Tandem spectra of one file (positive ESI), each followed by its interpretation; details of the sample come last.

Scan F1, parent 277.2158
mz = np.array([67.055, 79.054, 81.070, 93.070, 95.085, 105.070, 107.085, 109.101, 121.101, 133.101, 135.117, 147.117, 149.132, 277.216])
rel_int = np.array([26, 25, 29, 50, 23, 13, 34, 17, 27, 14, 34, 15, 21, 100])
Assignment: Ion formula C18H29O2+; adduct and structure open. Retention 5.1 min.
Peak assignments: 67.055 C5H7+; 79.054 C6H7+; 81.070 C6H9+; 93.070 C7H9+; 95.085 C7H11+; 105.070 C8H9+; 107.085 C8H11+; 109.101 C8H13+; 121.101 C9H13+; 133.101 C10H13+; 135.117 C10H15+; 147.117 C11H15+; 149.132 C11H17+; 277.216 C18H29O2+ precursor

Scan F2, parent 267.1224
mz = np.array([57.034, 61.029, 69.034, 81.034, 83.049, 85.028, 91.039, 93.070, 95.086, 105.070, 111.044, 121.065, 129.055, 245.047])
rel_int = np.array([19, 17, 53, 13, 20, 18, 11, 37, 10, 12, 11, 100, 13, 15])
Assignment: Ion formula C14H19O5+; adduct and structure open. Retention 5.1 min.
Structure candidates for C14H20O6 [M+H-H2O]+, most likely first: Cc1ccc(C2OC(CO)C(O)C(C(O)CO)O2)cc1, p=0.06; Cc1ccc(C2OCC(O)C(C(O)C(O)CO)O2)cc1, p=0.06; none of these, p=0.88
Peak assignments: 57.034 C3H5O+; 61.029 C2H5O2+; 69.034 C4H5O+; 81.034 C5H5O+; 83.049 C5H7O+; 85.028 C4H5O2+; 91.039 C3H7O3+; 93.070 C7H9+; 95.086 C7H11+; 105.070 C8H9+; 111.044 C6H7O2+; 121.065 C8H9O+; 129.055 C6H9O3+

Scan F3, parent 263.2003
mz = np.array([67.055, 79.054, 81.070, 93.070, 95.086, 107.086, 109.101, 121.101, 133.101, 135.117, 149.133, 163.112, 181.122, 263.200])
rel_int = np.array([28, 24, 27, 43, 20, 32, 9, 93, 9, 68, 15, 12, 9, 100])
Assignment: Ion formula C17H27O2+; adduct and structure open. Retention 5.1 min.
Peak assignments: 67.055 C5H7+; 79.054 C6H7+; 81.070 C6H9+; 93.070 C7H9+; 95.086 C7H11+; 107.086 C8H11+; 109.101 C8H13+; 121.101 C9H13+; 133.101 C10H13+; 135.117 C10H15+; 149.133 C11H17+; 163.112 C11H15O+; 181.122 C11H17O2+ (loss of C6H10); 263.200 C17H27O2+ precursor

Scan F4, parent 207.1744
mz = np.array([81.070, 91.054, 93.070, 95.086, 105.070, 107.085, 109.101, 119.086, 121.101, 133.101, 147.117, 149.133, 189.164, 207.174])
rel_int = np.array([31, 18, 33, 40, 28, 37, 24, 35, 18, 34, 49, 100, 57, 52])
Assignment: Ion formula C14H23O+; adduct and structure open. Retention 5.1 min.
Structure candidates for C14H22O [M+H]+, most likely first: alpha-Irone, CC(=O)C=CC1C(C)=CCC(C)C1(C)C, p=0.10; none of these, p=0.90
Peak assignments: 81.070 C6H9+; 91.054 C7H7+; 93.070 C7H9+; 95.086 C7H11+; 105.070 C8H9+; 107.085 C8H11+; 109.101 C8H13+ (loss of C6H10O); 119.086 C9H11+ (loss of C5H12O); 121.101 C9H13+ (loss of C5H10O); 133.101 C10H13+ (loss of C4H10O); 147.117 C11H15+ (loss of C3H8O); 149.133 C11H17+ (loss of C3H6O); 189.164 C14H21+ (loss of H2O); 207.174 C14H23O+ precursor

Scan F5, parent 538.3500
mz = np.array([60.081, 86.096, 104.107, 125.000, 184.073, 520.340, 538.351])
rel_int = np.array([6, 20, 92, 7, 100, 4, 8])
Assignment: Lipid LPC 18:1;O (C26H52NO8P, [M+H]+); chains and positions are not fixed. Retention 5.1 min.
Peak assignments: 60.081 C3H10N+; 86.096 C5H12N+; 104.107 C5H14NO+; 125.000 C2H6O4P+; 184.073 C5H15NO4P+; 520.340 C26H51NO7P+ (loss of H2O); 538.351 C26H53NO8P+ precursor

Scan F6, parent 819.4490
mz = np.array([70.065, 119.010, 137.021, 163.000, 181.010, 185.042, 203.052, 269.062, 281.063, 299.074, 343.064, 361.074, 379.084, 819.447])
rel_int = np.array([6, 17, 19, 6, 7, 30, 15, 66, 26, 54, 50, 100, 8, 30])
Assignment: Likely formula C42H68O14 ([M+Na]+, ion C42H68NaO14+). Likely class: Prenol lipids. Retention 5.1 min.
Structure candidates for C42H68O14 [M+Na]+, most likely first: Soyasaponin III, CC1(C)CC(O)C2(C)CCC3(C)C(=CCC4C5(C)CCC(OC6OC(C(=O)O)C(O)C(O)C6OC6OC(CO)C(O)C(O)C6O)C(C)(CO)C5CCC43C)C2C1, p=0.47; CC1(C)CCC2(CO)C(O)CC3(C)C(=CCC4C5(C)CCC(OC6OC(C(=O)O)C(O)C(O)C6OC6OC(CO)C(O)C(O)C6O)C(C)(C)C5CCC43C)C2C1, p=0.05; CC1(C)CCC2(C(=O)O)CCC3(C)C(CCC4C5(C)CCCC(C)(OC6OC(C(=O)O)C(O)C(O)C6OC6OC(CO)C(O)C(O)C6O)C5CCC43C)C2(C)C1, p=0.04; none of these, p=0.44
Peak assignments: 119.010 C5H4NaO2+; 137.021 C5H6NaO3+; 163.000 C6H4NaO4+; 181.010 C6H6NaO5+; 185.042 C6H10NaO5+; 203.052 C6H12NaO6+; 269.062 C10H14NaO7+; 281.063 C11H14NaO7+; 299.074 C11H16NaO8+; 343.064 C12H16NaO10+; 361.074 C12H18NaO11+; 379.084 C12H20NaO12+; 819.447 C42H68NaO14+ precursor

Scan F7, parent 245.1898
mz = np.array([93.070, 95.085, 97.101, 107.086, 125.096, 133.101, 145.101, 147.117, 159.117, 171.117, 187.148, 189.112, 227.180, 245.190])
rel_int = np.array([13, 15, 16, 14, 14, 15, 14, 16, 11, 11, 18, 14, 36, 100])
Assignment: Ion formula C17H25O+; adduct and structure open. Retention 5.1 min.
Peak assignments: 93.070 C7H9+; 95.085 C7H11+; 97.101 C7H13+; 107.086 C8H11+; 125.096 C8H13O+; 133.101 C10H13+; 145.101 C11H13+; 147.117 C11H15+ (loss of C6H10O); 159.117 C12H15+ (loss of C5H10O); 171.117 C13H15+ (loss of C4H10O); 187.148 C14H19+ (loss of C3H6O); 227.180 C17H23+ (loss of H2O); 245.190 C17H25O+ precursor

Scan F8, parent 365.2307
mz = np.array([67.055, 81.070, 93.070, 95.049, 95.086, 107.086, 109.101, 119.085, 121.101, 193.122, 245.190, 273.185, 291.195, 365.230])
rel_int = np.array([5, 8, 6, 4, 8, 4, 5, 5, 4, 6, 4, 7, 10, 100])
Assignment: Ion formula C21H33O5+; adduct and structure open. Retention 5.2 min.
Peak assignments: 67.055 C5H7+; 81.070 C6H9+; 93.070 C7H9+; 95.049 C6H7O+; 95.086 C7H11+; 107.086 C8H11+; 109.101 C8H13+; 119.085 C9H11+; 121.101 C9H13+; 193.122 C12H17O2+; 245.190 C17H25O+; 273.185 C18H25O2+ (loss of C3H8O3); 291.195 C18H27O3+ (loss of C3H6O2); 365.230 C21H33O5+ precursor

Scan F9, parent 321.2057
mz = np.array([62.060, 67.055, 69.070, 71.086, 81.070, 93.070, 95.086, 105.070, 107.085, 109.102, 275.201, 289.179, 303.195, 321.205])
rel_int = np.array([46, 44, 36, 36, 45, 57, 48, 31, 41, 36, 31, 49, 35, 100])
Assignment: Ion formula C19H29O4+; adduct and structure open. Retention 5.2 min.
Peak assignments: 67.055 C5H7+; 69.070 C5H9+; 71.086 C5H11+; 81.070 C6H9+; 93.070 C7H9+; 95.086 C7H11+; 105.070 C8H9+; 107.085 C8H11+; 109.102 C8H13+; 275.201 C18H27O2+ (loss of CH2O2); 289.179 C18H25O3+ (loss of CH4O); 303.195 C19H27O3+ (loss of H2O); 321.205 C19H29O4+ precursor

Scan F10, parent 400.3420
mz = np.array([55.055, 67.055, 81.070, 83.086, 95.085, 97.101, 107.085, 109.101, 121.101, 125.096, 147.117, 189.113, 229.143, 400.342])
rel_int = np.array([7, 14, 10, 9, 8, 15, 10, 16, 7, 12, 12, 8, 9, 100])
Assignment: Tentative composition C23H46NO4+. Retention 5.2 min.
Peak assignments: 55.055 C4H7+; 67.055 C5H7+; 81.070 C6H9+; 83.086 C6H11+; 95.085 C7H11+; 97.101 C7H13+; 107.085 C8H11+; 109.101 C8H13+; 121.101 C9H13+; 125.096 C8H13O+; 147.117 C11H15+; 189.113 C9H17O4+; 229.143 C12H21O4+; 400.342 C23H46NO4+ precursor

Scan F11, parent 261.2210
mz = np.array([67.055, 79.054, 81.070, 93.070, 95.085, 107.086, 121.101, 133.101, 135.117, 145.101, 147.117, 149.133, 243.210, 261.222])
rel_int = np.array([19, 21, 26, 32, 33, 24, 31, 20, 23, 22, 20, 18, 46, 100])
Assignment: Ion formula C18H29O+; adduct and structure open. Likely class: Fatty Acyls. Retention 5.2 min.
Peak assignments: 67.055 C5H7+; 79.054 C6H7+; 81.070 C6H9+; 93.070 C7H9+; 95.085 C7H11+; 107.086 C8H11+; 121.101 C9H13+; 133.101 C10H13+; 135.117 C10H15+; 145.101 C11H13+; 147.117 C11H15+; 149.133 C11H17+; 243.210 C18H27+ (loss of H2O); 261.222 C18H29O+ precursor

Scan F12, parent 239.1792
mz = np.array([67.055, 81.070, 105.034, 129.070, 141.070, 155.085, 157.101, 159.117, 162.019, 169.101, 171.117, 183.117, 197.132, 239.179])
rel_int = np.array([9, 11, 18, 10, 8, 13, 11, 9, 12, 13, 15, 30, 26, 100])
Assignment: Ion formula C18H23+; adduct and structure open. Retention 5.2 min.
Peak assignments: 67.055 C5H7+; 81.070 C6H9+; 129.070 C10H9+; 141.070 C11H9+ (loss of C7H14); 155.085 C12H11+ (loss of C6H12); 157.101 C12H13+ (loss of C6H10); 159.117 C12H15+ (loss of C6H8); 169.101 C13H13+ (loss of C5H10); 171.117 C13H15+ (loss of C5H8); 183.117 C14H15+ (loss of C4H8); 197.132 C15H17+ (loss of C3H6); 239.179 C18H23+ precursor

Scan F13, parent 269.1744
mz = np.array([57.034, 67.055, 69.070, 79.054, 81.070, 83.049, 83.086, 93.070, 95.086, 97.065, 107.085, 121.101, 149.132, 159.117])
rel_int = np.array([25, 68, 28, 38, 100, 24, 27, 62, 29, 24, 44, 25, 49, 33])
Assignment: Ion formula C15H25O4+; adduct and structure open. Retention 5.2 min.
Peak assignments: 57.034 C3H5O+; 67.055 C5H7+; 69.070 C5H9+; 79.054 C6H7+; 81.070 C6H9+; 83.049 C5H7O+; 83.086 C6H11+; 93.070 C7H9+; 95.086 C7H11+; 97.065 C6H9O+; 107.085 C8H11+; 121.101 C9H13+; 149.132 C11H17+; 159.117 C12H15+

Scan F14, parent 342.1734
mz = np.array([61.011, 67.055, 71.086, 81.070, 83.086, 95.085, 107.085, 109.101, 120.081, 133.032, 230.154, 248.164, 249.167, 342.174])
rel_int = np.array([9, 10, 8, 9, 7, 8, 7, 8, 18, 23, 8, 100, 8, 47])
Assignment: Tentative composition C17H28NO4S+. Retention 5.2 min.
Peak assignments: 61.011 C2H5S+; 67.055 C5H7+; 71.086 C5H11+; 81.070 C6H9+; 83.086 C6H11+; 95.085 C7H11+; 107.085 C8H11+; 109.101 C8H13+; 120.081 C8H10N+; 133.032 C5H9O2S+; 230.154 C15H20NO+; 248.164 C15H22NO2+ (loss of C2H6O2S); 342.174 C17H28NO4S+ precursor

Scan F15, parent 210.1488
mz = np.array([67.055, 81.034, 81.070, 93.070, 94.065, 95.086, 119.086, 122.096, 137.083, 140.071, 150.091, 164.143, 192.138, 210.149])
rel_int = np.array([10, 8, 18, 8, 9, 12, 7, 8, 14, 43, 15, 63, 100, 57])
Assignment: Likely formula C12H19NO2 ([M+H]+, ion C12H20NO2+). Retention 5.2 min.
Peak assignments: 67.055 C5H7+; 81.034 C5H5O+; 81.070 C6H9+; 93.070 C7H9+; 94.065 C6H8N+; 95.086 C7H11+; 119.086 C9H11+ (loss of C3H9NO2); 122.096 C8H12N+ (loss of C4H8O2); 137.083 C8H11NO+•; 140.071 C7H10NO2+ (loss of C5H10); 150.091 C9H12NO+ (loss of C3H8O); 164.143 C11H18N+ (loss of CH2O2); 192.138 C12H18NO+ (loss of H2O); 210.149 C12H20NO2+ precursor

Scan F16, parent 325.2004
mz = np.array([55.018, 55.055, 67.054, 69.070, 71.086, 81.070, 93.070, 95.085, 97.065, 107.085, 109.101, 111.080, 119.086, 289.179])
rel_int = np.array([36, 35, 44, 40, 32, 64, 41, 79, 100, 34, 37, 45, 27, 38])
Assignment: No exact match. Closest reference: FA 18:3;O2 ([M+H-H2O]+ 293.2111), shifted by +31.9898 (+O2). Ion formula C18H29O5+. Likely change: two more oxygens. The scaffold is a hypothesis. Retention 5.3 min.
Peak assignments: 55.018 C3H3O+; 55.055 C4H7+; 67.054 C5H7+; 69.070 C5H9+; 81.070 C6H9+; 93.070 C7H9+; 95.085 C7H11+; 97.065 C6H9O+; 107.085 C8H11+; 109.101 C8H13+; 111.080 C7H11O+; 119.086 C9H11+

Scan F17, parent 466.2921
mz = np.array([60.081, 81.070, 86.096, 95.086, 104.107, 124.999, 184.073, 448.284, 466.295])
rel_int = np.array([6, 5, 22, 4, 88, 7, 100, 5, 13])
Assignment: Fragments are those of a lysophosphatidylcholine. Mass fits LPC 14:1, C22H44NO7P, as [M+H]+. Retention 5.3 min.
Peak assignments: 60.081 C3H10N+; 81.070 C6H9+; 86.096 C5H12N+; 104.107 C5H14NO+; 124.999 C2H6O4P+; 184.073 C5H15NO4P+; 466.295 C22H45NO7P+ precursor

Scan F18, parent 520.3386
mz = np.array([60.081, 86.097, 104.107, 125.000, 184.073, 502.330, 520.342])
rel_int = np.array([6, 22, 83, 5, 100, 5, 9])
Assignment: Level 3: LPC 18:2 | C26H50NO7P | [M+H]+. Retention 5.3 min.
Peak assignments: 60.081 C3H10N+; 86.097 C5H12N+; 104.107 C5H14NO+; 125.000 C2H6O4P+; 184.073 C5H15NO4P+; 502.330 C26H49NO6P+ (loss of H2O); 520.342 C26H51NO7P+ precursor

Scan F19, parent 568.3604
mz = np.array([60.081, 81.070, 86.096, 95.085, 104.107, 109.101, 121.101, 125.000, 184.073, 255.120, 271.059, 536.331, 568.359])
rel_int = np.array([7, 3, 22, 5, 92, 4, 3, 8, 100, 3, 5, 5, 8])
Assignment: Likely formula C27H54NO9P ([M+H]+, ion C27H55NO9P+). Retention 5.3 min.
Structure candidates for C27H54NO9P [M+H]+, most likely first: COC(=O)CCCCCCCCCCCCCCCCC(=O)OCC(O)COP(=O)([O-])OCC[N+](C)(C)C (in silico), p=0.14; none of these, p=0.86
Peak assignments: 60.081 C3H10N+; 86.096 C5H12N+; 95.085 C7H11+; 104.107 C5H14NO+; 109.101 C8H13+; 125.000 C2H6O4P+; 184.073 C5H15NO4P+; 568.359 C27H55NO9P+ precursor

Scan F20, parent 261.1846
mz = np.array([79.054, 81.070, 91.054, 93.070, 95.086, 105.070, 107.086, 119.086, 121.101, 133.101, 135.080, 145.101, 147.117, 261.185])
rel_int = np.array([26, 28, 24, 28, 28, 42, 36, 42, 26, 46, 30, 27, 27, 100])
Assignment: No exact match. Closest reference: FA 18:4;O ([M+H-H2O]+ 275.2006), shifted by -14.0157 (-CH2). Ion formula C17H25O2+. Treat the relationship as a lead only. Retention 5.3 min.
Peak assignments: 79.054 C6H7+; 81.070 C6H9+; 91.054 C7H7+; 93.070 C7H9+; 95.086 C7H11+; 105.070 C8H9+; 107.086 C8H11+; 119.086 C9H11+; 121.101 C9H13+; 133.101 C10H13+; 135.080 C9H11O+; 145.101 C11H13+; 147.117 C11H15+; 261.185 C17H25O2+ precursor

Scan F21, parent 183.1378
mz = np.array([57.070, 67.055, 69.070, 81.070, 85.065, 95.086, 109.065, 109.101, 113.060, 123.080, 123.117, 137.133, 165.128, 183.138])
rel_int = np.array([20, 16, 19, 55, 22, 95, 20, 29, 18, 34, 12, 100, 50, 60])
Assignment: Likely formula C11H18O2 ([M+H]+, ion C11H19O2+). Retention 5.3 min.
Peak assignments: 57.070 C4H9+; 67.055 C5H7+; 69.070 C5H9+; 81.070 C6H9+; 85.065 C5H9O+ (loss of C6H10O); 95.086 C7H11+ (loss of C4H8O2); 109.065 C7H9O+ (loss of C4H10O); 109.101 C8H13+ (loss of C3H6O2); 113.060 C6H9O2+ (loss of C5H10); 123.080 C8H11O+ (loss of C3H8O); 123.117 C9H15+ (loss of C2H4O2); 137.133 C10H17+ (loss of CH2O2); 165.128 C11H17O+ (loss of H2O); 183.138 C11H19O2+ precursor

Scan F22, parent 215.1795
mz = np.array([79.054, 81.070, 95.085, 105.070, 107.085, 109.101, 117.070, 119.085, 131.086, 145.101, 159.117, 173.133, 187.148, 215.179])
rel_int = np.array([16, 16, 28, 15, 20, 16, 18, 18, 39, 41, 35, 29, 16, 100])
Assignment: Ion formula C16H23+; adduct and structure open. Retention 5.4 min.
Peak assignments: 79.054 C6H7+; 81.070 C6H9+; 95.085 C7H11+; 105.070 C8H9+; 107.085 C8H11+; 109.101 C8H13+; 117.070 C9H9+ (loss of C7H14); 119.085 C9H11+ (loss of C7H12); 131.086 C10H11+ (loss of C6H12); 145.101 C11H13+ (loss of C5H10); 159.117 C12H15+ (loss of C4H8); 173.133 C13H17+ (loss of C3H6); 187.148 C14H19+ (loss of C2H4); 215.179 C16H23+ precursor

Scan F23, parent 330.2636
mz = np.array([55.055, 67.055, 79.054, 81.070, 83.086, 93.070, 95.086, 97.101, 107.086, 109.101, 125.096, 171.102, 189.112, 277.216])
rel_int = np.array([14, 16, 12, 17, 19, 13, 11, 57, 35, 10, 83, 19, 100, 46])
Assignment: Ion formula C18H36NO4+; adduct and structure open. Likely class: Fatty Acyls. Retention 5.4 min.
Peak assignments: 55.055 C4H7+; 67.055 C5H7+; 79.054 C6H7+; 81.070 C6H9+; 83.086 C6H11+; 93.070 C7H9+; 95.086 C7H11+; 97.101 C7H13+; 107.086 C8H11+; 109.101 C8H13+; 125.096 C8H13O+; 171.102 C9H15O3+; 189.112 C9H17O4+; 277.216 C18H29O2+ (loss of 2 H2O + NH3)

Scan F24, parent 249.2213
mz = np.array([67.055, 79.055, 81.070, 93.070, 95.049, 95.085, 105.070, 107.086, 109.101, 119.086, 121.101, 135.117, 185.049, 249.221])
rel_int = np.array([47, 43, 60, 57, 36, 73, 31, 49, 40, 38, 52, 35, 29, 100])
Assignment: Ion formula C17H29O+; adduct and structure open. Retention 5.4 min.
Peak assignments: 67.055 C5H7+; 79.055 C6H7+; 81.070 C6H9+; 93.070 C7H9+; 95.049 C6H7O+; 95.085 C7H11+; 105.070 C8H9+; 107.086 C8H11+; 109.101 C8H13+; 119.086 C9H11+; 121.101 C9H13+; 135.117 C10H15+; 249.221 C17H29O+ precursor

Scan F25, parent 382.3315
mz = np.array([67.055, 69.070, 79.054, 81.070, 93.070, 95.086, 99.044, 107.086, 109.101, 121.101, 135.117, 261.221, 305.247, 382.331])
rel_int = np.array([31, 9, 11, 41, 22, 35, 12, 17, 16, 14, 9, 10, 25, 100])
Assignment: Ion formula C23H44NO3+; adduct and structure open. Retention 5.4 min.
Peak assignments: 67.055 C5H7+; 69.070 C5H9+; 79.054 C6H7+; 81.070 C6H9+; 93.070 C7H9+; 95.086 C7H11+; 99.044 C5H7O2+; 107.086 C8H11+; 109.101 C8H13+; 121.101 C9H13+; 135.117 C10H15+; 305.247 C20H33O2+ (loss of C3H11NO); 382.331 C23H44NO3+ precursor

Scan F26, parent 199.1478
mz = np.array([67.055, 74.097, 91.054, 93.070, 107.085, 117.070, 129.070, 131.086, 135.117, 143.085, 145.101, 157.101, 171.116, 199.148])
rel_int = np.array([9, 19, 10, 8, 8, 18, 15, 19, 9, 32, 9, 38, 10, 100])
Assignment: Ion formula C15H19+; adduct and structure open. Retention 5.4 min.
Peak assignments: 67.055 C5H7+; 91.054 C7H7+; 93.070 C7H9+; 107.085 C8H11+ (loss of C7H8); 117.070 C9H9+ (loss of C6H10); 129.070 C10H9+ (loss of C5H10); 131.086 C10H11+ (loss of C5H8); 135.117 C10H15+ (loss of C5H4); 143.085 C11H11+ (loss of C4H8); 145.101 C11H13+ (loss of C4H6); 157.101 C12H13+ (loss of C3H6); 171.116 C13H15+ (loss of C2H4); 199.148 C15H19+ precursor

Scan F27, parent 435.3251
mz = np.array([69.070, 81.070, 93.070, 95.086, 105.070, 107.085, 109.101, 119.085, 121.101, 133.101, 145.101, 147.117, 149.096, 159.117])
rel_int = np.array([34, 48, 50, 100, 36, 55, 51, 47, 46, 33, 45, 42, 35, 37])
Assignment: Ion formula C30H43O2+; adduct and structure open. Retention 5.4 min.
Peak assignments: 69.070 C5H9+; 81.070 C6H9+; 93.070 C7H9+; 95.086 C7H11+; 105.070 C8H9+; 107.085 C8H11+; 109.101 C8H13+; 119.085 C9H11+; 121.101 C9H13+; 133.101 C10H13+; 145.101 C11H13+; 147.117 C11H15+; 149.096 C10H13O+; 159.117 C12H15+

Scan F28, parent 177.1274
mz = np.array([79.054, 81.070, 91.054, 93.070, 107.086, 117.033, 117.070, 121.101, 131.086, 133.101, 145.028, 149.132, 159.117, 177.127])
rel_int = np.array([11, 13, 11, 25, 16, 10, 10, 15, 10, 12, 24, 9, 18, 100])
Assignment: Ion formula C12H17O+; adduct and structure open. Retention 5.4 min.
Peak assignments: 79.054 C6H7+ (loss of C6H10O); 81.070 C6H9+ (loss of C6H8O); 91.054 C7H7+ (loss of C5H10O); 93.070 C7H9+ (loss of C5H8O); 107.086 C8H11+ (loss of C4H6O); 117.070 C9H9+ (loss of C3H8O); 121.101 C9H13+ (loss of C3H4O); 131.086 C10H11+ (loss of C2H6O); 133.101 C10H13+ (loss of C2H4O); 149.132 C11H17+ (loss of CO); 159.117 C12H15+ (loss of H2O); 177.127 C12H17O+ precursor

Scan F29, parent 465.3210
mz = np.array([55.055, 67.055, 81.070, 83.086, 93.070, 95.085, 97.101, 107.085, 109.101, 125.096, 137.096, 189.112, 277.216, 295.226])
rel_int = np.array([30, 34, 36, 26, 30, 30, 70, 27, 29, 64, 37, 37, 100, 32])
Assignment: Tentative composition C27H45O6+. Retention 5.4 min.
Peak assignments: 55.055 C4H7+; 67.055 C5H7+; 81.070 C6H9+; 83.086 C6H11+; 93.070 C7H9+; 95.085 C7H11+; 97.101 C7H13+; 107.085 C8H11+; 109.101 C8H13+; 125.096 C8H13O+; 137.096 C9H13O+; 189.112 C9H17O4+; 277.216 C18H29O2+; 295.226 C18H31O3+

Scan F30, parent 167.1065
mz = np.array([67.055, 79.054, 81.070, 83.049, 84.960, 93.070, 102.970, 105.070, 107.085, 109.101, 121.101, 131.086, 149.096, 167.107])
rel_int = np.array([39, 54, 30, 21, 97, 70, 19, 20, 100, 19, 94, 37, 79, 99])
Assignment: Ion formula C10H15O2+; adduct and structure open. Retention 5.4 min.
Peak assignments: 67.055 C5H7+; 79.054 C6H7+ (loss of C4H8O2); 81.070 C6H9+ (loss of C4H6O2); 83.049 C5H7O+ (loss of C5H8O); 93.070 C7H9+ (loss of C3H6O2); 105.070 C8H9+ (loss of C2H6O2); 107.085 C8H11+ (loss of C2H4O2); 109.101 C8H13+ (loss of C2H2O2); 121.101 C9H13+ (loss of CH2O2); 131.086 C10H11+ (loss of 2 H2O); 149.096 C10H13O+ (loss of H2O); 167.107 C10H15O2+ precursor

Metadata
Source given for the study: C57BL/6N
Mass spectrometer: Q Exactive
Material: control food
Time: surgery
Extract: methanol-water (1:1)
Latitude and longitude as deposited: 42.06 N, 87.67 W
Method: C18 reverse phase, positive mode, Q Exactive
Study: ONR Primary - Stool
